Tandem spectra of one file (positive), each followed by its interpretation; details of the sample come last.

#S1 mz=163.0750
strong (>30%): 89.060 105.033 [C7H5O+ loss of C3H6O] 121.065 [C8H9O+ loss of C2H2O] 145.064 [C10H9O+ loss of H2O] 163.075 [C10H11O2+ precursor]
medium (5-30%): 55.054 [C4H7+ loss of C6H4O2] 57.070 117.070 [C9H9+ loss of CH2O2] 131.049 [C9H7O+ loss of CH4O] 153.018
Interpretation: Composition C10H11O2+; not identified further. Estimated probability 1.00. It comes off at 157 s.

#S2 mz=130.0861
strong (>30%): 75.026 84.081 [C5H10N+ loss of CH2O2] 103.054 130.086 [C6H12NO2+ precursor]
medium (5-30%): 55.054 [C4H7+ loss of C2H5NO2] 69.070 [C5H9+ loss of CH3NO2] 71.049 [C4H7O+ loss of C2H5NO] 73.065 [C4H9O+ loss of C2H3NO] 84.044 [C4H6NO+ loss of C2H6O] 88.075 [C4H10NO+ loss of C2H2O]
Interpretation: Likely formula C6H11NO2 ([M+H]+, ion C6H12NO2+). Estimated probability 0.95. It comes off at 153 s.

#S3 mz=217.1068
strong (>30%): 111.044 [C6H7O2+ loss of C4H10O3] 155.070 [C8H11O3+ loss of C2H6O2] 173.081 [C8H13O4+ loss of C2H4O] 217.106 [C10H17O5+ precursor]
medium (5-30%): 69.070 [C5H9+ loss of C5H8O5] 83.049 [C5H7O+ loss of C5H10O4] 101.059 [C5H9O2+ loss of C5H8O3] 111.117 [C8H15+ loss of C2H2O5] 129.069 199.096 [C10H15O4+ loss of H2O]
Interpretation: Composition C10H17O5+; not identified further. Estimated probability 0.99. It comes off at 169 s.

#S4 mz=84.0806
strong (>30%): 84.081 [C5H10N+ precursor]
medium (5-30%): 55.054 [C4H7+ loss of CH3N] 56.050 [C3H6N+ loss of C2H4] 57.033 67.016 67.054 [C5H7+ loss of NH3]
Interpretation: Composition C5H10N+; not identified further. Estimated probability 1.00. It comes off at 171 s.

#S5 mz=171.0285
strong (>30%): 109.028 [C6H5O2+ loss of CH2O3] 125.023 [C6H5O3+ loss of CH2O2] 127.039 [C6H7O3+ loss of CO2] 153.018 [C7H5O4+ loss of H2O]
medium (5-30%): 81.033 [C5H5O+ loss of C2H2O4] 107.013 128.042 135.008 154.021 171.028 [C7H7O5+ precursor]
Interpretation: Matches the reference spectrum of Gallic acid. Formula C7H6O5, ion [M+H]+, structure c1(O)cc(C(=O)O)cc(O)c1O. It comes off at 159 s.

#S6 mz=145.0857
strong (>30%): 85.065 [C5H9O+ loss of C2H4O2] 100.076
medium (5-30%): 67.054 [C5H7+ loss of C2H6O3] 81.070 [C6H9+ loss of CH2O2 + H2O] 82.065 85.028 [C4H5O2+ loss of C3H8O] 103.039 [C4H7O3+ loss of C3H6] 103.955 109.065 [C7H9O+ loss of 2 H2O] 127.075 [C7H11O2+ loss of H2O]
Interpretation: Likely formula C7H12O3 ([M+H]+, ion C7H13O3+). Estimated probability 0.95. It comes off at 157 s.

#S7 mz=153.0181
strong (>30%): 153.018 [C7H5O4+ precursor]
medium (5-30%): 73.065 79.018 [C5H3O+ loss of C2H2O3] 107.013 125.023 [C6H5O3+ loss of CO] 143.034
weak (<5%): 89.059 135.101
Interpretation: Gallic acid, O=C(O)c1cc(O)c(O)c(O)c1 or a close isomer (C7H6O5, [M+H-H2O]+). Estimated probability 0.91. It comes off at 158 s.
Chance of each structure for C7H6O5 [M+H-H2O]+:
Gallic acid, O=C(O)c1cc(O)c(O)c(O)c1: 37%
not listed: 63%

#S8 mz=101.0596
strong (>30%): 55.054 [C4H7+ loss of CH2O2] 56.965 59.049 [C3H7O+ loss of C2H2O] 83.049 [C5H7O+ loss of H2O] 101.060 [C5H9O2+ precursor]
medium (5-30%): 61.007 70.012 74.060 74.096 83.085
Interpretation: Composition C5H9O2+; not identified further. Possibly formed in the source. Estimated probability 1.00. It comes off at 169 s.

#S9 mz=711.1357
strong (>30%): 367.062 [C14H16NaO10+]
medium (5-30%): 153.018 [C7H5O4+] 349.054 368.065
Interpretation: Composition C28H32NaO20+; not identified further. Estimated probability 0.96. It comes off at 158 s.

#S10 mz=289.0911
strong (>30%): 153.018 [C7H5O4+ loss of C5H12O4]
medium (5-30%): 107.049 [C7H7O+ loss of C5H10O7] 119.086 [C9H11+ loss of C3H6O8] 135.080 [C9H11O+ loss of C3H6O7] 137.023 [C7H5O3+ loss of C5H12O5] 224.948
Interpretation: Likely formula C12H16O8 ([M+H]+, ion C12H17O8+). Estimated probability 0.98. It comes off at 166 s.

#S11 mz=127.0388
strong (>30%): 81.033 [C5H5O+ loss of CH2O2] 109.028 [C6H5O2+ loss of H2O] 127.039 [C6H7O3+ precursor]
medium (5-30%): 81.070 85.065 109.101
weak (<5%): 67.054 110.032
Interpretation: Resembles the [M+H-H2O]+ spectrum of 3,4-dihydroxyphenylglycol (OCC(O)c1ccc(O)c(O)c1, m/z 153.0546); the precursor differs by -C2H2. 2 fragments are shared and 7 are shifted. That gives C6H7O3+. The link is tentative. It comes off at 154 s.

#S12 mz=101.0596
strong (>30%): 55.054 [C4H7+ loss of CH2O2] 59.049 [C3H7O+ loss of C2H2O] 83.049 [C5H7O+ loss of H2O] 101.060 [C5H9O2+ precursor]
medium (5-30%): 56.965 59.060 70.012 74.060 74.096 83.085
Interpretation: Composition C5H9O2+; not identified further. Possibly formed in the source. Estimated probability 1.00. It comes off at 158 s.

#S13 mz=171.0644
strong (>30%): 109.028 [C6H5O2+ loss of C2H6O2] 125.023 [C6H5O3+ loss of C2H6O] 127.039 [C6H7O3+ loss of C2H4O] 153.018
medium (5-30%): 81.033 [C5H5O+ loss of C3H6O3] 107.013 111.044 [C6H7O2+ loss of C2H4O2] 135.008 139.039 [C7H7O3+ loss of CH4O]
weak (<5%): 154.022
Interpretation: Likely formula C8H10O4 ([M+H]+, ion C8H11O4+). Estimated probability 0.96. It comes off at 151 s.
Chance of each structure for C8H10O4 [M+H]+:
3-(methoxymethoxy)benzene-1,2-diol, COCOc1cccc(O)c1O: 20%
not listed: 80%

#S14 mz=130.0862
strong (>30%): 75.026 84.081 [C5H10N+ loss of CH2O2] 103.054 130.086 [C6H12NO2+ precursor]
medium (5-30%): 69.070 [C5H9+ loss of CH3NO2] 71.049 [C4H7O+ loss of C2H5NO] 73.065 [C4H9O+ loss of C2H3NO] 84.044 [C4H6NO+ loss of C2H6O] 89.060 [C4H9O2+ loss of C2H3N] 113.964
Interpretation: Likely formula C6H11NO2 ([M+H]+, ion C6H12NO2+). Estimated probability 0.97. It comes off at 175 s.

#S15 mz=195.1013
strong (>30%): 81.033 [C5H5O+ loss of C6H10O2] 89.060 163.075 [C10H11O2+ loss of CH4O] 177.090 [C11H13O2+ loss of H2O]
medium (5-30%): 109.028 [C6H5O2+ loss of C5H10O] 135.044 [C8H7O2+ loss of C3H8O] 153.018 163.039 177.055 177.164
Interpretation: Composition C11H15O3+; not identified further. Estimated probability 1.00. It comes off at 150 s.

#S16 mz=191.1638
strong (>30%): 59.049 [C3H7O+ loss of C7H16O2]
medium (5-30%): 57.070 [C4H9+ loss of C6H14O3] 73.065 [C4H9O+ loss of C6H14O2] 101.060 [C5H9O2+ loss of C5H14O] 105.963 113.023 141.018 174.055
Interpretation: Likely formula C10H22O3 ([M+H]+, ion C10H23O3+). Estimated probability 0.91. It comes off at 160 s.
Chance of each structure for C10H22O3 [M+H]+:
1-(1-butoxypropan-2-yloxy)propan-2-ol, CCCCOCC(C)OCC(C)O: 17%
3-(3-butoxypropoxy)propan-1-ol, CCCCOCCCOCCCO (in silico): 3%
not listed: 80%

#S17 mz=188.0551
strong (>30%): 109.028 [C6H5O2+ loss of CH5NO3] 127.039 [C6H7O3+ loss of CH3NO2] 153.018 [C7H5O4+ loss of H2O + NH3] 171.028 [C7H7O5+ loss of NH3]
medium (5-30%): 75.026 102.037 107.013 109.101 125.023 [C6H5O3+ loss of CH5NO2] 173.083
Interpretation: Composition C7H10NO5+; not identified further. Estimated probability 1.00. It comes off at 152 s.

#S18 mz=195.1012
strong (>30%): 81.033 [C5H5O+ loss of C6H10O2] 89.060 163.075 [C10H11O2+ loss of CH4O] 177.091 [C11H13O2+ loss of H2O]
medium (5-30%): 109.028 [C6H5O2+ loss of C5H10O] 121.065 [C8H9O+ loss of C3H6O2] 121.101 [C9H13+ loss of C2H2O3] 135.044 [C8H7O2+ loss of C3H8O] 163.039 177.163
Interpretation: Composition C11H15O3+; not identified further. Estimated probability 1.00. It comes off at 161 s.

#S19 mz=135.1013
strong (>30%): 73.065 [C4H9O+ loss of C2H6O2]
medium (5-30%): 89.060 [C4H9O2+ loss of C2H6O]
weak (<5%): 74.068
Interpretation: Composition C6H15O3+; not identified further. Estimated probability 1.00. It comes off at 168 s.

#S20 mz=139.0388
strong (>30%): 65.039 [C5H5+ loss of C2H2O3] 83.049 [C5H7O+ loss of C2O2] 93.033 [C6H5O+ loss of CH2O2] 111.044 [C6H7O2+ loss of CO] 139.039 [C7H7O3+ precursor]
medium (5-30%): 68.997 [C3HO2+ loss of C4H6O] 93.070 95.049 [C6H7O+ loss of CO2] 121.028 [C7H5O2+ loss of H2O] 121.101
Interpretation: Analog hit: 2-(hydroxymethyl)benzoic acid | O=C(O)c1ccccc1CO | [M+H]+ | delta -14.0157 | -CH2. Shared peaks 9, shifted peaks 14. That gives C7H6O3 ([M+H]+). The link is tentative. It comes off at 148 s.

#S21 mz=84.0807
strong (>30%): 84.081 [C5H10N+ precursor]
medium (5-30%): 55.054 [C4H7+ loss of CH3N] 67.017 67.054 [C5H7+ loss of NH3]
Interpretation: Composition C5H10N+; not identified further. Estimated probability 1.00. It comes off at 158 s.

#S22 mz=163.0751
strong (>30%): 89.059 105.033 [C7H5O+ loss of C3H6O] 121.064 [C8H9O+ loss of C2H2O] 145.065 [C10H9O+ loss of H2O] 163.075 [C10H11O2+ precursor]
medium (5-30%): 57.070 73.028 [C3H5O2+ loss of C7H6] 117.070 [C9H9+ loss of CH2O2] 131.049 [C9H7O+ loss of CH4O] 153.017
Interpretation: Composition C10H11O2+; not identified further. Estimated probability 1.00. It comes off at 167 s.

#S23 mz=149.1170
strong (>30%): 59.049 [C3H7O+ loss of C4H10O2] 73.065 [C4H9O+ loss of C3H8O2]
medium (5-30%): 105.033 121.028 132.003
weak (<5%): 74.068 87.044 [C4H7O2+ loss of C3H10O] 131.049
Interpretation: Likely formula C7H16O3 ([M+H]+, ion C7H17O3+). Estimated probability 0.94. It comes off at 164 s.

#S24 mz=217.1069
strong (>30%): 111.044 [C6H7O2+ loss of C4H10O3] 155.070 [C8H11O3+ loss of C2H6O2] 173.081 [C8H13O4+ loss of C2H4O] 217.107 [C10H17O5+ precursor]
medium (5-30%): 69.070 [C5H9+ loss of C5H8O5] 83.049 [C5H7O+ loss of C5H10O4] 101.060 [C5H9O2+ loss of C5H8O3] 111.117 [C8H15+ loss of C2H2O5] 129.070 199.096 [C10H15O4+ loss of H2O]
Interpretation: Composition C10H17O5+; not identified further. Estimated probability 0.99. It comes off at 158 s.

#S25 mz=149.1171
strong (>30%): 59.049 [C3H7O+ loss of C4H10O2] 73.065 [C4H9O+ loss of C3H8O2]
medium (5-30%): 104.008 105.033 121.028 132.003
weak (<5%): 131.049
Interpretation: Likely formula C7H16O3 ([M+H]+, ion C7H17O3+). Class: Organooxygen compounds. Estimated probability 0.95. It comes off at 177 s.

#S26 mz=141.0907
strong (>30%): 81.070 [C6H9+ loss of C2H4O2] 95.085 [C7H11+ loss of CH2O2] 123.080 [C8H11O+ loss of H2O] 141.091 [C8H13O2+ precursor]
medium (5-30%): 67.054 [C5H7+ loss of C3H6O2] 79.054 [C6H7+ loss of C2H6O2] 95.013 95.049 [C6H7O+ loss of C2H6O] 105.070 [C8H9+ loss of 2 H2O] 124.084
Interpretation: Formula only (level 4): C8H12O2, [M+H]+. It comes off at 163 s.

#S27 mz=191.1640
strong (>30%): 59.049 [C3H7O+ loss of C7H16O2]
medium (5-30%): 57.070 [C4H9+ loss of C6H14O3] 73.065 [C4H9O+ loss of C6H14O2] 101.060 [C5H9O2+ loss of C5H14O] 149.023 174.055
Interpretation: Likely formula C10H22O3 ([M+H]+, ion C10H23O3+). Estimated probability 0.94. It comes off at 149 s.
Chance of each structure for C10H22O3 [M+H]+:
1-(1-butoxypropan-2-yloxy)propan-2-ol, CCCCOCC(C)OCC(C)O: 17%
3-(3-butoxypropoxy)propan-1-ol, CCCCOCCCOCCCO (in silico): 3%
not listed: 80%

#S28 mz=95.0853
strong (>30%): 67.054 [C5H7+ loss of C2H4] 95.085 [C7H11+ precursor]
medium (5-30%): 65.038 [C5H5+ loss of C2H6] 68.049 71.029 77.039 79.989 93.070
Interpretation: Composition C7H11+; not identified further. Possibly formed in the source. Estimated probability 0.90. It comes off at 161 s.

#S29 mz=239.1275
strong (>30%): 59.049 [C3H7O+ loss of C10H12O3] 105.033 [C7H5O+ loss of C6H14O3] 163.075 [C10H11O2+ loss of C3H8O2]
medium (5-30%): 91.054 [C7H7+ loss of C6H12O4] 153.018 [C7H5O4+ loss of C6H14]
weak (<5%): 89.059 [C4H9O2+ loss of C9H10O2] 95.973 137.023 [C7H5O3+ loss of C6H14O] 137.161 221.083
Interpretation: Likely formula C13H18O4 ([M+H]+, ion C13H19O4+). Estimated probability 0.97. It comes off at 174 s.
Chance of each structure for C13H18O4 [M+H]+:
2-[2-(2-methoxyethoxy)ethoxy]-1-phenylethanone, COCCOCCOCC(=O)c1ccccc1: 14%
1-(2-hydroxypropoxy)propan-2-yl benzoate, CC(O)COCC(C)OC(=O)c1ccccc1: 9%
not listed: 77%

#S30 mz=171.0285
strong (>30%): 109.028 [C6H5O2+ loss of CH2O3] 125.023 [C6H5O3+ loss of CH2O2] 127.039 [C6H7O3+ loss of CO2] 153.018 [C7H5O4+ loss of H2O]
medium (5-30%): 81.033 [C5H5O+ loss of C2H2O4] 107.013 128.042 171.028 [C7H7O5+ precursor]
weak (<5%): 135.007 154.021
Interpretation: [M+H]+ of Gallic acid (C7H6O5); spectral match. O=C(O)c1cc(O)c(O)c(O)c1. It comes off at 170 s.

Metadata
The study covers: Aspergillaceae sp., Meruliaceae sp.
Acquired on: Q Exactive Plus
Material: unwetted wood shavings
Extract: 50/50 methanol/water
Data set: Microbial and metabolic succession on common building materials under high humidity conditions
